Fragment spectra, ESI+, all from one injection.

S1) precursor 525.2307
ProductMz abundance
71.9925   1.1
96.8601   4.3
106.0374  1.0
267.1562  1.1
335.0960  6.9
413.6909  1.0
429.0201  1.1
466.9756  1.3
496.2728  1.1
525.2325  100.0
Unassigned.

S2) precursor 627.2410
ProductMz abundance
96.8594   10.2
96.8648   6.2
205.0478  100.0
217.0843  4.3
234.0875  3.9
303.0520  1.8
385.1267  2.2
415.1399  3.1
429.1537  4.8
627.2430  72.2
Ion C31H40NaO12+, likely [M+Na]+ of C31H40O12; structure open. Likely class: Dibenzylbutane lignans.
Peaks: 627.2430 C31H40NaO12+ (precursor) | 429.1537 C21H26NaO8+ | 217.0843 C11H14NaO3+ | 205.0478 C9H10NaO4+
Ranked candidates for C31H40O12 [M+Na]+: COc1cc(C(O)C(CO)Oc2c(OC)cc(C(O)C(CO)Oc3ccc(CCCO)cc3OC)cc2OC)ccc1O (in silico), p=16% | COc1cc(C(O)C(CO)Oc2ccc(C(O)C(CO)Oc3c(OC)cc(CCCO)cc3OC)cc2OC)ccc1O, p=15% | something else, p=69%

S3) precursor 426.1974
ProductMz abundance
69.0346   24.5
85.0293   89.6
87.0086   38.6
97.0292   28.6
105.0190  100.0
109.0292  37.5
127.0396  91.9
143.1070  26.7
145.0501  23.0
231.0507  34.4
Ion C17H32NO11+, likely [M+NH4]+ of C17H28O11; structure open.
Peaks: 231.0507 C9H11O7+ | 145.0501 C6H9O4+ | 143.1070 C8H15O2+ | 127.0396 C6H7O3+ | 109.0292 C6H5O2+ | 105.0190 C3H5O4+ | 97.0292 C5H5O2+ | 87.0086 C3H3O3+ | 85.0293 C4H5O2+ | 69.0346 C4H5O+

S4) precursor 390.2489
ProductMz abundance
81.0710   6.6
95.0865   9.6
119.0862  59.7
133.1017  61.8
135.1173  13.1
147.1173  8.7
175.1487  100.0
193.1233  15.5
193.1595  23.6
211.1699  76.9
Ion C19H36NO7+, likely [M+NH4]+ of C19H32O7; structure open.
Peaks: 211.1699 C13H23O2+ | 193.1595 C13H21O+ | 193.1233 C12H17O2+ | 175.1487 C13H19+ | 147.1173 C11H15+ | 135.1173 C10H15+ | 133.1017 C10H13+ | 119.0862 C9H11+ | 95.0865 C7H11+ | 81.0710 C6H9+

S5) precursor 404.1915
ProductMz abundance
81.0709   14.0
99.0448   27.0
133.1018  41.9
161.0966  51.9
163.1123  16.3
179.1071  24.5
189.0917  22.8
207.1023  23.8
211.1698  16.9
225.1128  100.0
Ion C18H30NO9+, likely [M+NH4]+ of C18H26O9; structure open.
Peaks: 225.1128 C12H17O4+ | 211.1698 C13H23O2+ | 207.1023 C12H15O3+ | 189.0917 C12H13O2+ | 179.1071 C11H15O2+ | 163.1123 C11H15O+ | 161.0966 C11H13O+ | 133.1018 C10H13+ | 99.0448 C5H7O2+ | 81.0709 C6H9+

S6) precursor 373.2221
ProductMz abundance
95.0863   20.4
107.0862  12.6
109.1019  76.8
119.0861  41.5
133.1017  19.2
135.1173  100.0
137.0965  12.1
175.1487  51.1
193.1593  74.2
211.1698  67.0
Composition C19H33O7+; not identified further.
Peaks: 211.1698 C13H23O2+ | 193.1593 C13H21O+ | 175.1487 C13H19+ | 137.0965 C9H13O+ | 135.1173 C10H15+ | 133.1017 C10H13+ | 119.0861 C9H11+ | 109.1019 C8H13+ | 107.0862 C8H11+ | 95.0863 C7H11+

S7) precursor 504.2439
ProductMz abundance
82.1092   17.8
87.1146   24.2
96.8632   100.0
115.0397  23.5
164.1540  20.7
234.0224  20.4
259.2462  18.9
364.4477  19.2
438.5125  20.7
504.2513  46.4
Unknown.

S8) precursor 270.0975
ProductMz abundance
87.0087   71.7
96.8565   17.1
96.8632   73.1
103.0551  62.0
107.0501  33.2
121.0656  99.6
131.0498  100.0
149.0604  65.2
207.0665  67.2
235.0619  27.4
Ion C12H16NO6+, likely [M+NH4]+ of C12H12O6; structure open.
Peaks: 235.0619 C12H11O5+ loss of H2O + NH3 | 207.0665 C11H11O4+ loss of CH5NO2 | 149.0604 C9H9O2+ | 131.0498 C9H7O+ | 121.0656 C8H9O+ | 107.0501 C7H7O+ | 103.0551 C8H7+ | 87.0087 C3H3O3+
Ranked candidates for C12H12O6 [M+NH4]+: O=C(O)CC(=O)OC(Cc1ccccc1)C(=O)O (in silico), p=13% | something else, p=87%

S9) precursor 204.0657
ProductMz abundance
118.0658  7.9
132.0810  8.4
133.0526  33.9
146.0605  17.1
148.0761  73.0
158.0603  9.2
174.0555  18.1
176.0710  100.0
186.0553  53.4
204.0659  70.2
Ion C11H10NO3+, likely [M+H]+ of C11H9NO3; structure open.
Peaks: 204.0659 C11H10NO3+ (precursor) | 186.0553 C11H8NO2+ loss of H2O | 176.0710 C10H10NO2+ loss of CO | 174.0555 C10H8NO2+ loss of CH2O | 158.0603 C10H8NO+ loss of CH2O2 | 148.0761 C9H10NO+ loss of C2O2 | 146.0605 C9H8NO+ loss of C2H2O2 | 133.0526 C8H7NO+• | 132.0810 C9H10N+ loss of C2O3 | 118.0658 C8H8N+ loss of C3H2O3

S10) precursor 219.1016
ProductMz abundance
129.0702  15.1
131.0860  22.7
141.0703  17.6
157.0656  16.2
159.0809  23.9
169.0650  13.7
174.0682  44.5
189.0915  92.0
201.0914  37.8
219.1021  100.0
Composition C13H15O3+; not identified further.
Peaks: 219.1021 C13H15O3+ (precursor) | 201.0914 C13H13O2+ loss of H2O | 189.0915 C12H13O2+ loss of CH2O | 174.0682 C11H10O2+• | 169.0650 C12H9O+ loss of CH6O2 | 159.0809 C11H11O+ loss of C2H4O2 | 157.0656 C11H9O+ loss of C2H6O2 | 141.0703 C11H9+ loss of C2H6O3 | 131.0860 C10H11+ loss of C3H4O3 | 129.0702 C10H9+ loss of C3H6O3

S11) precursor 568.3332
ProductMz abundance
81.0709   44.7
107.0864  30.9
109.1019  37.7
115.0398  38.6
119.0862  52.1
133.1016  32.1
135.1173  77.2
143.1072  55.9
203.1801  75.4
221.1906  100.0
Ion C26H50NO12+, likely [M+NH4]+ of C26H46O12; structure open.
Peaks: 221.1906 C15H25O+ | 203.1801 C15H23+ | 143.1072 C8H15O2+ | 135.1173 C10H15+ | 133.1016 C10H13+ | 119.0862 C9H11+ | 115.0398 C5H7O3+ | 109.1019 C8H13+ | 107.0864 C8H11+ | 81.0709 C6H9+

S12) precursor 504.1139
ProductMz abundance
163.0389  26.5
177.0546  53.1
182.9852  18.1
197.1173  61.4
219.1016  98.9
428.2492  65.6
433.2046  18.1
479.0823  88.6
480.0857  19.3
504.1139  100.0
No annotation.

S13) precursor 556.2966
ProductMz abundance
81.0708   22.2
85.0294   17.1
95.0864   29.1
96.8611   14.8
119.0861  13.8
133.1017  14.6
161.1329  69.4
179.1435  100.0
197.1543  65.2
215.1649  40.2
Ion C24H46NO13+, likely [M+NH4]+ of C24H42O13; structure open.
Peaks: 215.1649 C12H23O3+ | 197.1543 C12H21O2+ | 179.1435 C12H19O+ | 161.1329 C12H17+ | 133.1017 C10H13+ | 119.0861 C9H11+ | 95.0864 C7H11+ | 85.0294 C4H5O2+ | 81.0708 C6H9+

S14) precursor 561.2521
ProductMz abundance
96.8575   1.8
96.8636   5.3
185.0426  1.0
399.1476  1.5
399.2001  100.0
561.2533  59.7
Ion C24H42NaO13+, likely [M+Na]+ of C24H42O13; structure open.
Peaks: 561.2533 C24H42NaO13+ (precursor) | 399.2001 C18H32NaO8+

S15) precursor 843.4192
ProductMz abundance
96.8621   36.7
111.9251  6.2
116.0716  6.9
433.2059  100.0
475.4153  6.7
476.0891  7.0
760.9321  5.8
Ion C36H68NaO20+, likely [2M+Na]+ of C18H34O10; structure open. This ion alone may not settle the call.
Peaks: 433.2059 C18H34NaO10+

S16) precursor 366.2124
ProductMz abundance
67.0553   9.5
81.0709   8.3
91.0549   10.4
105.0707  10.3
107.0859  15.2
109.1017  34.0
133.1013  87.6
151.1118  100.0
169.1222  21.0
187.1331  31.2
Ion C16H32NO8+, likely [M+NH4]+ of C16H28O8; structure open.
Peaks: 187.1331 C10H19O3+ | 151.1118 C10H15O+ | 133.1013 C10H13+ | 109.1017 C8H13+ | 107.0859 C8H11+ | 105.0707 C8H9+ | 91.0549 C7H7+ | 81.0709 C6H9+ | 67.0553 C5H7+

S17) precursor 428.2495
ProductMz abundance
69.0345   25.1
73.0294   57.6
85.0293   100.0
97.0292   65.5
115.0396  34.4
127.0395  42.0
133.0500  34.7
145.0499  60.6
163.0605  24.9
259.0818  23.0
Ion C18H38NO10+, likely [M+NH4]+ of C18H34O10; structure open.
Peaks: 163.0605 C6H11O5+ | 145.0499 C6H9O4+ | 133.0500 C5H9O4+ | 127.0395 C6H7O3+ | 115.0396 C5H7O3+ | 97.0292 C5H5O2+ | 85.0293 C4H5O2+ | 73.0294 C3H5O2+ | 69.0345 C4H5O+
Ranked candidates for C18H34O10 [M+NH4]+: CCCCCCCOC1OC(COC2OCC(O)C(O)C2O)C(O)C(O)C1O (in silico), p=20% | something else, p=80%

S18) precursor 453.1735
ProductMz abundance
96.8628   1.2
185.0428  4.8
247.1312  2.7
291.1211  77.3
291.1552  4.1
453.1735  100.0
Ion C20H30NaO10+, likely [M+Na]+ of C20H30O10; structure open.
Peaks: 453.1735 C20H30NaO10+ (precursor) | 291.1211 C14H20NaO5+ | 185.0428 C6H10NaO5+

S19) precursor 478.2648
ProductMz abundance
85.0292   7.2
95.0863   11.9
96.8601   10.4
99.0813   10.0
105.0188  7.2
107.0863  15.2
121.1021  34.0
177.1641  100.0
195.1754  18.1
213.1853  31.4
Ion C22H40NO10+, likely [M+NH4]+ of C22H36O10; structure open.
Peaks: 213.1853 C13H25O2+ | 195.1754 C13H23O+ | 177.1641 C13H21+ | 121.1021 C9H13+ | 107.0863 C8H11+ | 105.0188 C3H5O4+ | 99.0813 C6H11O+ | 95.0863 C7H11+ | 85.0292 C4H5O2+

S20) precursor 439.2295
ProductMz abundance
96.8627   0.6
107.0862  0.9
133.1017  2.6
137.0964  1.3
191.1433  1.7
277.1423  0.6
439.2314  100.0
Ion C21H36NaO8+, likely [M+Na]+ of C21H36O8; structure open.
Peaks: 439.2314 C21H36NaO8+ (precursor) | 277.1423 C14H22NaO4+ | 191.1433 C13H19O+ | 137.0964 C9H13O+ | 133.1017 C10H13+ | 107.0862 C8H11+
